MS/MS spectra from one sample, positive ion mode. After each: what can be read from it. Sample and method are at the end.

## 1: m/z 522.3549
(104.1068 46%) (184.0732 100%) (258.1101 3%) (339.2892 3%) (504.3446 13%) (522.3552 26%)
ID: Fragments are those of a lysophosphatidylcholine. Mass fits LPC 18:1, C26H52NO7P, as [M+H]+. RT 7.8 min.

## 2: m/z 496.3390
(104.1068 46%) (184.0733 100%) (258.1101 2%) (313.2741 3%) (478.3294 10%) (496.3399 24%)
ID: lysophosphatidylcholine; LPC 16:0; C24H50NO7P; [M+H]+. The spectrum gives chain length, not branching or attachment site. RT 7.9 min.

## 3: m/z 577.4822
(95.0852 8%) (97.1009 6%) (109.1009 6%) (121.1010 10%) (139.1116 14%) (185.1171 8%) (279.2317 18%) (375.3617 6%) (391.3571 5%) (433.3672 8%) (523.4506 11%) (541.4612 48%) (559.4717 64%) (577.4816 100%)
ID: Fragment formulas: 559.4717 C36H63O4+, 541.4612 C36H61O3+, 279.2317 C18H31O2+, 139.1116 C9H15O+. Composition C36H65O5+; not identified further. RT 8.5 min.

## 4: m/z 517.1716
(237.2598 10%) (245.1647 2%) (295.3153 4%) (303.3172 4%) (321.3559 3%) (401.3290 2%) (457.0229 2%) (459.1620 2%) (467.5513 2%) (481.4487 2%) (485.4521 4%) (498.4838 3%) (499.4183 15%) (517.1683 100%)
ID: Unknown. RT 8.7 min.

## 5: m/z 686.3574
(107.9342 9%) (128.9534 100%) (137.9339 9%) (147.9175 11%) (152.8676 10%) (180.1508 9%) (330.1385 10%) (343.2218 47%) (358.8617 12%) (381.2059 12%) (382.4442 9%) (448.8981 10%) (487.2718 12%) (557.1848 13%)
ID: No confident match or formula. RT 9.0 min.

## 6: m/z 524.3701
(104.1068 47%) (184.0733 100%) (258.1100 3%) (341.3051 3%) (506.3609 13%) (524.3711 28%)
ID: [M+H]+ of LPC 18:0, C26H54NO7P (rule-based lipid annotation). RT 9.1 min.

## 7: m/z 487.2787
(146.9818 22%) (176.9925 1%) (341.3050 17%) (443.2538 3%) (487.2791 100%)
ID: Ion C23H45NaO7P+, likely [M+Na]+ of C23H45O7P; structure open. Likely class: Glycerophospholipids. RT 9.2 min.
Structure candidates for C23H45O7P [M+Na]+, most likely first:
- CCCCCCCCCCCCCCCCCC(=O)OCC(O)COP1(=O)OCCO1 (in silico), p=19%
- other, p=81%

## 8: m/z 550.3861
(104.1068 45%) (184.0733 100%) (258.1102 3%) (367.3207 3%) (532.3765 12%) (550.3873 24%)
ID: Fragments are those of a lysophosphatidylcholine. Mass fits LPC 20:1, C28H56NO7P, as [M+H]+. RT 9.4 min.

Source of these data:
Source: Homo sapiens
MS platform: LTQ Velos ETD
Study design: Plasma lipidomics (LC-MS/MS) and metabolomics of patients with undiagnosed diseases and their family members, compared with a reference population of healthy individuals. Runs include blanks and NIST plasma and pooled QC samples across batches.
Run details: method: LC-MS/MS lipidomics, positive mode; clinical group: undiagnosed disease network participant (proband or relative); material: blood plasma
Study: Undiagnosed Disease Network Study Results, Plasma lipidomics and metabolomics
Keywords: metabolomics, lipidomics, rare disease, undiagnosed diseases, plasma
